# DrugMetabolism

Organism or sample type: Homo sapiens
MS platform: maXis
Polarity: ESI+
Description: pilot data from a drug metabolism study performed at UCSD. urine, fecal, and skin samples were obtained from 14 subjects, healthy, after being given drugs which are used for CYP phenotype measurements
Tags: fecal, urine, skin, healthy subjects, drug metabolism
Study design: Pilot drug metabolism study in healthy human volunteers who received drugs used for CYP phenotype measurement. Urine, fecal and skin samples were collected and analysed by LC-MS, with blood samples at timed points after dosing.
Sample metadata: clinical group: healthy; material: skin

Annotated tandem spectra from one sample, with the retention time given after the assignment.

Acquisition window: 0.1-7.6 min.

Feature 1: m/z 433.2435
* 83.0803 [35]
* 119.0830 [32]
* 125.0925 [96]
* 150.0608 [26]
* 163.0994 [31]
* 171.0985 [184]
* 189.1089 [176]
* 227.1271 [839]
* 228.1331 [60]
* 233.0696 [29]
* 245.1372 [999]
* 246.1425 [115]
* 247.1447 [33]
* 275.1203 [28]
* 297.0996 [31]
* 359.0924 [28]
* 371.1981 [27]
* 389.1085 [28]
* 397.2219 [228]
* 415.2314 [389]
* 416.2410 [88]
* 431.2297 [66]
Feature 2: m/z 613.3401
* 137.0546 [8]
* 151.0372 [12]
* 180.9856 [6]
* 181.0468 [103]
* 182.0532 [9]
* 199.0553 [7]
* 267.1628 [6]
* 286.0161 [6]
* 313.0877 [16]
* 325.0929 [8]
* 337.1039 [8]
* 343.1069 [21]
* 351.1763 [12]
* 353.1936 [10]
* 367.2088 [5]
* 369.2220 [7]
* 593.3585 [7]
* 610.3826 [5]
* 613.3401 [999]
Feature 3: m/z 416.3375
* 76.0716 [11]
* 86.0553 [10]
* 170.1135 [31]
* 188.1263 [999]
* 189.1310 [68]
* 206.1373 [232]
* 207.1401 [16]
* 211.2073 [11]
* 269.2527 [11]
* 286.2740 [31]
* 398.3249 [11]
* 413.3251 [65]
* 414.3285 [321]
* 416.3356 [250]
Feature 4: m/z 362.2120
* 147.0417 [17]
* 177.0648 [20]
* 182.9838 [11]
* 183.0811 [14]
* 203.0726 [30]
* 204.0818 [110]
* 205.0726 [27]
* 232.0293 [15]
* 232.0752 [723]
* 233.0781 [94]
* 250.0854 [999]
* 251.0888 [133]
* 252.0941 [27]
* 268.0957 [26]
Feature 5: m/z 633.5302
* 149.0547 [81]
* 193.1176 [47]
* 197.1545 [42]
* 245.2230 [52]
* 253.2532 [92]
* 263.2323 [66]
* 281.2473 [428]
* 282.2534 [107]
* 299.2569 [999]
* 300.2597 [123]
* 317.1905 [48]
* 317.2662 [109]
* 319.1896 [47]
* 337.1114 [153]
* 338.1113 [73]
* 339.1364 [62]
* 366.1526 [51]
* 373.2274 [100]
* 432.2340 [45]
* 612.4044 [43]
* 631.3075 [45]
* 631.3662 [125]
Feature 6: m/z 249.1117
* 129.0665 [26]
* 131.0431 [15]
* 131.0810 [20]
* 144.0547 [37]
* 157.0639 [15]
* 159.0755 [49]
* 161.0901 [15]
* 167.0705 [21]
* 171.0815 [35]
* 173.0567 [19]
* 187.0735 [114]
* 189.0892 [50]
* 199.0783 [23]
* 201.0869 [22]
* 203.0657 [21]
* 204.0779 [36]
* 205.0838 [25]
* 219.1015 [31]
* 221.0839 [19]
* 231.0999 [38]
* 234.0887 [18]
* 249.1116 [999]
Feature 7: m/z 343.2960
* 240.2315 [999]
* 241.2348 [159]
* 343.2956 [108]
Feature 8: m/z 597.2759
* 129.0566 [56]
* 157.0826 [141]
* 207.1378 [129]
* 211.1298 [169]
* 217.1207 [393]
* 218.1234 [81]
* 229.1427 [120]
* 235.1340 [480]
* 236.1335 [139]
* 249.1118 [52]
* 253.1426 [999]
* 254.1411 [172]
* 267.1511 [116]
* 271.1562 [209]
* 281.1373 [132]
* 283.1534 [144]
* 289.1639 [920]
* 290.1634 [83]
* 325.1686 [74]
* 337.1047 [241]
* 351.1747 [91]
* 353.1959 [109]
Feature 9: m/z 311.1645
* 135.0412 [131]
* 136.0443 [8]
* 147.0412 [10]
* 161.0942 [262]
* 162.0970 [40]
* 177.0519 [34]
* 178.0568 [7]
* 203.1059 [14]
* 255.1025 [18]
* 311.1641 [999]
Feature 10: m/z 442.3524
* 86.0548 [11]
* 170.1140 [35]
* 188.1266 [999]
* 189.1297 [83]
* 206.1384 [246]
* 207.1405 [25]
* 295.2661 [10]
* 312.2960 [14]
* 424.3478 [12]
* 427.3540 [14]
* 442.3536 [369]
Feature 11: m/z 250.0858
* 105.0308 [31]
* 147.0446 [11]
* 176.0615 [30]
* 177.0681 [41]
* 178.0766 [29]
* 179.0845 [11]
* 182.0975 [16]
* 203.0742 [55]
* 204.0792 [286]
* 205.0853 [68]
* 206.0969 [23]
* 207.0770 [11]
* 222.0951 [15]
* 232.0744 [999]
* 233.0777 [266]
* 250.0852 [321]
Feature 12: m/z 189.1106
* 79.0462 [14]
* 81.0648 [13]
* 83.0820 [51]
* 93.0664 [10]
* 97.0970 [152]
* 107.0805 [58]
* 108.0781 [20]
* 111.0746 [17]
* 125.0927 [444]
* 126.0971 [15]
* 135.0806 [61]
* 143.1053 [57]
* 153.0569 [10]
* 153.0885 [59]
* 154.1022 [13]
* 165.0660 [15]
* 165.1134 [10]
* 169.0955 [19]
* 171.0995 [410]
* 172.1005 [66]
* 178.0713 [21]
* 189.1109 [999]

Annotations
1 (433.2435): Tentative composition C21H37O9+. Eluted at 3.4 min.
Assigned peaks: 227.1271 C12H19O4+; 245.1372 C12H21O5+; 397.2219 C21H33O7+ (loss of 2 H2O); 415.2314 C21H35O8+ (loss of H2O)
2 (613.3401): HO-PEG13-OH, OCCOCCOCCOCCOCCOCCOCCOCCOCCOCCOCCOCCOCCO; C26H54O14, [M+Na]+. No standard was run. This ion alone may not settle the call. Eluted at 2.6 min.
3 (416.3375): Likely formula C23H45NO5 ([M+H]+, ion C23H46NO5+). Class: Fatty Acyls. Estimated probability 0.91. Eluted at 5.1 min.
Structure candidates for C23H45NO5 [M+H]+, most likely first: CCCCCCCCCCCCCC(=O)OCCCNC(=O)C(O)C(C)(C)CO (in silico): 0.20; other: 0.80
Assigned peaks: 188.1263 C9H18NO3+; 206.1373 C9H20NO4+; 416.3356 C23H46NO5+ (precursor)
4 (362.2120): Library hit: Octocrylene; C24H27NO2; [M+H]+; CCCCC(CC)COC(=O)C(C#N)=C(c1ccccc1)c1ccccc1. Class: Benzene and substituted derivatives. Eluted at 5.2 min.
Assigned peaks: 204.0818 C15H10N+ (*C(C#N)=C(c1ccccc1)c1ccccc1); 232.0752 C16H10NO+ (*C(=O)C(C#N)=C(c1ccccc1)c1ccccc1); 250.0854 C16H12NO2+ (*OC(=O)C(C#N)=C(c1ccccc1)c1ccccc1)
5 (633.5302): Ion formula C36H73O8+; adduct and structure open. Class: Fatty Acyls. Eluted at 4.3 min.
Assigned peaks: 197.1545 C12H21O2+; 245.2230 C18H29+; 253.2532 C17H33O+; 281.2473 C18H33O2+; 299.2569 C18H35O3+; 317.2662 C18H37O4+
6 (249.1117): Ion formula C14H17O4+; adduct and structure open. Estimated probability 1.00. Eluted at 2.6 min.
Assigned peaks: 157.0639 C11H9O+ (loss of C3H8O3); 167.0705 C9H11O3+ (loss of C5H6O); 171.0815 C12H11O+ (loss of C2H6O3); 187.0735 C12H11O2+ (loss of C2H6O2); 189.0892 C12H13O2+ (loss of C2H4O2); 205.0838 C12H13O3+ (loss of C2H4O); 219.1015 C13H15O3+ (loss of CH2O); 231.0999 C14H15O3+ (loss of H2O); 249.1116 C14H17O4+ (precursor)
7 (343.2960): Ion formula C19H39N2O3+; adduct and structure open. Estimated probability 0.99. Eluted at 3.6 min.
Assigned peaks: 240.2315 C15H30NO+; 343.2956 C19H39N2O3+ (precursor)
8 (597.2759): Likely formula C26H44O15 ([M+H]+, ion C26H45O15+). Estimated probability 0.92. Eluted at 2.6 min.
Assigned peaks: 207.1378 C13H19O2+; 211.1298 C12H19O3+; 217.1207 C14H17O2+; 229.1427 C12H21O4+; 235.1340 C14H19O3+; 249.1118 C14H17O4+; 253.1426 C14H21O4+; 281.1373 C15H21O5+; 283.1534 C15H23O5+; 289.1639 C14H25O6+; 353.1959 C19H29O6+
9 (311.1645): C20H22O3, seen as [M+H]+. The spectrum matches Avobenzone, CC(C)(C)c1ccc(C(=O)CC(=O)c2ccc(OC)cc2)cc1 (MSI level 2). Compound class: Phenylpropanoids and polyketides / Linear 1,3-diarylpropanoids. Eluted at 5.2 min.
Assigned peaks: 161.0942 C11H13O+ (*C(=O)c1ccc(C(C)(C)C)cc1); 203.1059 C13H15O2+ (*C(=O)CC(=O)c1ccc(C(C)(C)C)cc1); 255.1025 C16H15O3+ (*c1ccc(C(=O)CC(=O)c2ccc(OC)cc2)cc1); 311.1641 C20H23O3+ (precursor)
10 (442.3524): Likely formula C25H47NO5 ([M+H]+, ion C25H48NO5+). Eluted at 5.2 min.
Assigned peaks: 188.1266 C9H18NO3+; 206.1384 C9H20NO4+; 442.3536 C25H48NO5+ (precursor)
11 (250.0858): Ion formula C16H12NO2+; adduct and structure open. Eluted at 5.2 min.
Assigned peaks: 177.0681 C14H9+ (loss of C2H3NO2); 204.0792 C15H10N+ (loss of CH2O2); 232.0744 C16H10NO+ (loss of H2O); 250.0852 C16H12NO2+ (precursor)
12 (189.1106): C9H16O4, seen as [M+H]+. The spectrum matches Azelaic acid, O=C(O)CCCCCCCC(=O)O (MSI level 2). In shorthand, FA 9:1;O2. Eluted at 2.8 min.
Assigned peaks: 135.0806 C9H11O+ (loss of 3 H2O); 143.1053 C8H15O2+ (loss of CH2O2); 171.0995 C9H15O3+ (loss of H2O); 189.1109 C9H17O4+ (precursor)
